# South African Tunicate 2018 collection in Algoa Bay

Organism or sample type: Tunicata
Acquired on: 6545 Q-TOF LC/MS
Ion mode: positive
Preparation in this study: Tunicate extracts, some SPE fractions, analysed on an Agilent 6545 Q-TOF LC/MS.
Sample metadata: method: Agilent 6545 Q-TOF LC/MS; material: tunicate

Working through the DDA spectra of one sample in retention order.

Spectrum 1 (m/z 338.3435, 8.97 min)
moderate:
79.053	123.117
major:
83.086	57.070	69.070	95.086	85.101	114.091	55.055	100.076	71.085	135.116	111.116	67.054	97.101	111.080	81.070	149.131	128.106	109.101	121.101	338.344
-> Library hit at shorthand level: FA 22:1 amide | C22H43NO | [M+H]+. Double-bond position and branching are not determined. Class: fatty acid amide.
Fragment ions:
- 55.055: C4H7+
- 57.070: C4H9+
- 67.054: C5H7+
- 69.070: C5H9+
- 71.085: C5H11+
- 81.070: C6H9+
- 83.086: C6H11+
- 85.101: C6H13+
- 95.086: C7H11+
- 97.101: C7H13+
- 100.076: C5H10NO+
- 109.101: C8H13+
- 111.080: C7H11O+
- 111.116: C8H15+
- 114.091: C6H12NO+
- 121.101: C9H13+
- 123.117: C9H15+
- 135.116: C10H15+
- 338.344: C22H44NO+ precursor

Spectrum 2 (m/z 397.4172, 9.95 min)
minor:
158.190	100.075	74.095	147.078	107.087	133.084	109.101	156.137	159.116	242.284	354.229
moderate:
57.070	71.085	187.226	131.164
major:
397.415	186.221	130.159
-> C25H53N2O+; most likely C25H52N2O as [M+H]+. No structure assigned. (p = 0.95).
Candidates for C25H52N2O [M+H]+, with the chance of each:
- 1,3-didodecylurea, CCCCCCCCCCCCNC(=O)NCCCCCCCCCCCC, p=0.30
- 1,1,3-trioctylurea, CCCCCCCCNC(=O)N(CCCCCCCC)CCCCCCCC, p=0.04
- none of these, p=0.66
Fragment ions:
- 57.070: C4H9+
- 71.085: C5H11+
- 100.075: C5H10NO+
- 109.101: C8H13+
- 130.159: C8H20N+
- 158.190: C10H24N+
- 186.221: C12H28N+
- 397.415: C25H53N2O+ precursor

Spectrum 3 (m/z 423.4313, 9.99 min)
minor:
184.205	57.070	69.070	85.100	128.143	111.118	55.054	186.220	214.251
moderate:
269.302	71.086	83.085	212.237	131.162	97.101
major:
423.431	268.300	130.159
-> C27H55N2O+; most likely C27H54N2O as [M+H]+. No structure assigned. (p = 0.95).
Candidates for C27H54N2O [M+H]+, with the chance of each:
- CCCCCCCCC=CCCCCCCCCNC(=O)NCCCCCCCC (in silico), p=0.22
- none of these, p=0.78
Fragment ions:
- 55.054: C4H7+
- 57.070: C4H9+
- 69.070: C5H9+
- 71.086: C5H11+
- 83.085: C6H11+
- 85.100: C6H13+
- 97.101: C7H13+
- 128.143: C8H18N+
- 130.159: C8H20N+
- 184.205: C12H26N+
- 212.237: C14H30N+
- 268.300: C18H38N+ (loss of C9H17NO)
- 423.431: C27H55N2O+ precursor

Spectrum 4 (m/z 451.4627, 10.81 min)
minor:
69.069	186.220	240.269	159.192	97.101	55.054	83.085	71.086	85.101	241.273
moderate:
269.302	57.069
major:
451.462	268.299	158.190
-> C29H59N2O+; most likely C29H58N2O as [M+H]+. No structure assigned. (p = 0.91).
Candidates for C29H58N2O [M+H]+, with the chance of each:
- CCCCCCCCC=CCCCCCCCCNC(=O)NCCCCCCCCCC (in silico), p=0.22
- none of these, p=0.78
Fragment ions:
- 55.054: C4H7+
- 57.069: C4H9+
- 69.069: C5H9+
- 71.086: C5H11+
- 83.085: C6H11+
- 85.101: C6H13+
- 97.101: C7H13+
- 158.190: C10H24N+
- 240.269: C16H34N+
- 268.299: C18H38N+ (loss of C11H21NO)
- 451.462: C29H59N2O+ precursor

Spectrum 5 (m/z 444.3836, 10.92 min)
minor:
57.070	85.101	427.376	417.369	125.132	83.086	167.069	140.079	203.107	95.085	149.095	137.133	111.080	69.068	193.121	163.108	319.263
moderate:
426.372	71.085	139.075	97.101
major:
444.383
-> The ion is C29H50NO2+. (p = 0.91).
Fragment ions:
- 57.070: C4H9+
- 71.085: C5H11+
- 83.086: C6H11+
- 85.101: C6H13+
- 95.085: C7H11+
- 97.101: C7H13+
- 111.080: C7H11O+
- 125.132: C9H17+
- 139.075: C8H11O2+
- 203.107: C13H15O2+
- 319.263: C21H35O2+ (loss of C8H15N)
- 426.372: C29H48NO+ (loss of H2O)
- 444.383: C29H50NO2+ precursor

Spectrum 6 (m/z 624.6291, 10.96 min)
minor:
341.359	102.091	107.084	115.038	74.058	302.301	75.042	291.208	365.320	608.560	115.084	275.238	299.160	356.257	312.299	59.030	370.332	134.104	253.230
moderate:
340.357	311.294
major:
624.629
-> The ion is C40H82NO3+. Likely class: Fatty Acyls. (p = 0.92).
Candidates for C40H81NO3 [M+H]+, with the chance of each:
- 2-[2-hydroxyethyl(octadecyl)amino]ethyl octadecanoate, CCCCCCCCCCCCCCCCCCN(CCO)CCOC(=O)CCCCCCCCCCCCCCCCC, p=0.20
- none of these, p=0.80
Fragment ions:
- 102.091: C5H12NO+
- 275.238: C19H31O+
- 311.294: C20H39O2+
- 340.357: C22H46NO+
- 370.332: C22H44NO3+
- 624.629: C40H82NO3+ precursor

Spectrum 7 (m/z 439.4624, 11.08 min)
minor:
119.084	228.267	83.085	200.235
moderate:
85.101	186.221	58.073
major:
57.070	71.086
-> C28H59N2O+; most likely C28H58N2O as [M+H]+. No structure assigned. (p = 0.96).
Candidates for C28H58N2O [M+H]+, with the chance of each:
- CCCCCCCCCCCCCCCNC(=O)NCCCCCCCCCCCC (in silico), p=0.10
- CCCCCCCCCCCCCCCCNC(=O)NCCCCCCCCCCC (in silico), p=0.05
- none of these, p=0.85
Fragment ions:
- 57.070: C4H9+
- 71.086: C5H11+
- 85.101: C6H13+
- 186.221: C12H28N+

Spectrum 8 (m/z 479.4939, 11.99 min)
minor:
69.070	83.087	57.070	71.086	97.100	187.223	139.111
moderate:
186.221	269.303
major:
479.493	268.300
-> C31H63N2O+; most likely C31H62N2O as [M+H]+. No structure assigned. (p = 0.94).
Candidates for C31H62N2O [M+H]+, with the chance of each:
- CCCCCCCCC=CCCCCCCCCNC(=O)NCCCCCCCCCCCC (in silico), p=0.18
- none of these, p=0.82
Fragment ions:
- 57.070: C4H9+
- 69.070: C5H9+
- 71.086: C5H11+
- 97.100: C7H13+
- 186.221: C12H28N+
- 268.300: C18H38N+
- 479.493: C31H63N2O+ precursor

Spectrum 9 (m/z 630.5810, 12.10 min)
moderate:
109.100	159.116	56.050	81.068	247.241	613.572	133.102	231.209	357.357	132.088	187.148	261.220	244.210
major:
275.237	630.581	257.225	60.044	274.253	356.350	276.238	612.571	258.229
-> Best ion formula, uncertain: C41H76NO3+. (p = 0.53).
Fragment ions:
- 56.050: C3H6N+
- 60.044: C2H6NO+
- 109.100: C8H13+
- 133.102: C10H13+
- 159.116: C12H15+
- 187.148: C14H19+
- 247.241: C18H31+
- 257.225: C19H29+
- 261.220: C18H29O+
- 274.253: C19H32N+
- 275.237: C19H31O+
- 356.350: C22H46NO2+
- 612.571: C41H74NO2+ (loss of H2O)
- 630.581: C41H76NO3+ precursor

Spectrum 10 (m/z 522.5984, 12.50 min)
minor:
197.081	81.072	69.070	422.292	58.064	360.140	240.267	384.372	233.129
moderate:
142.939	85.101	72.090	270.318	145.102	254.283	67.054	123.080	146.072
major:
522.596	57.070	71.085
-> C36H76N+; most likely C36H75N as [M+H]+. No structure assigned. Likely class: Organonitrogen compounds. (p = 0.90).
Candidates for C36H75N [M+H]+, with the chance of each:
- N,N-Didodecyl-1-dodecanamine, CCCCCCCCCCCCN(CCCCCCCCCCCC)CCCCCCCCCCCC, p=0.30
- N,N-dimethyltetratriacontan-1-amine, CCCCCCCCCCCCCCCCCCCCCCCCCCCCCCCCCCN(C)C, p=0.11
- none of these, p=0.59
Fragment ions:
- 57.070: C4H9+
- 58.064: C3H8N+
- 69.070: C5H9+
- 71.085: C5H11+
- 85.101: C6H13+
- 254.283: C17H36N+
- 522.596: C36H76N+ precursor

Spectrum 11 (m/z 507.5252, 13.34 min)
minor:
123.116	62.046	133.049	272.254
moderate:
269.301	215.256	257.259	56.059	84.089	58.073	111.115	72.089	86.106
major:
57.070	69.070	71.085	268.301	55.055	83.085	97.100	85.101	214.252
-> C33H67N2O+; most likely C33H66N2O as [M+H]+. No structure assigned. (p = 0.98).
Candidates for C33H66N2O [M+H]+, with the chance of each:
- CCCCCCCCC=CCCCCCCCCNC(=O)NCCCCCCCCCCCCCC (in silico), p=0.21
- none of these, p=0.79
Fragment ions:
- 55.055: C4H7+
- 57.070: C4H9+
- 69.070: C5H9+
- 71.085: C5H11+
- 83.085: C6H11+
- 85.101: C6H13+
- 97.100: C7H13+
- 123.116: C9H15+
- 214.252: C14H32N+
- 257.259: C15H33N2O+
- 268.301: C18H38N+

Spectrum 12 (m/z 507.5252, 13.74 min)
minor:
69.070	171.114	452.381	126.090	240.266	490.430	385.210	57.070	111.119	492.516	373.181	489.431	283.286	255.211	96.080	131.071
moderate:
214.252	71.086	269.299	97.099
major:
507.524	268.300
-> C33H67N2O+; most likely C33H66N2O as [M+H]+. No structure assigned. (p = 0.90).
Candidates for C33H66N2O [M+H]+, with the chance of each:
- CCCCCCCCC=CCCCCCCCCNC(=O)NCCCCCCCCCCCCCC (in silico), p=0.20
- none of these, p=0.80
Fragment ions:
- 57.070: C4H9+
- 69.070: C5H9+
- 71.086: C5H11+
- 96.080: C6H10N+
- 214.252: C14H32N+
- 268.300: C18H38N+
- 507.524: C33H67N2O+ precursor

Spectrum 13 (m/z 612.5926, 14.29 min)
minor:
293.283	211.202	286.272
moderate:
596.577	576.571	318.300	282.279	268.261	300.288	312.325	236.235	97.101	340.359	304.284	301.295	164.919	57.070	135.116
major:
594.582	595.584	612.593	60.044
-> C38H78NO4+; most likely C38H77NO4 as [M+H]+. No structure assigned. Likely class: Sphingolipids. (p = 0.95).
Fragment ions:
- 57.070: C4H9+
- 60.044: C2H6NO+
- 97.101: C7H13+
- 135.116: C10H15+
- 282.279: C18H36NO+
- 293.283: C20H37O+
- 300.288: C18H38NO2+
- 304.284: C17H38NO3+
- 312.325: C20H42NO+
- 318.300: C18H40NO3+
- 576.571: C38H74NO2+ (loss of 2 H2O)
- 594.582: C38H76NO3+ (loss of H2O)
- 612.593: C38H78NO4+ precursor
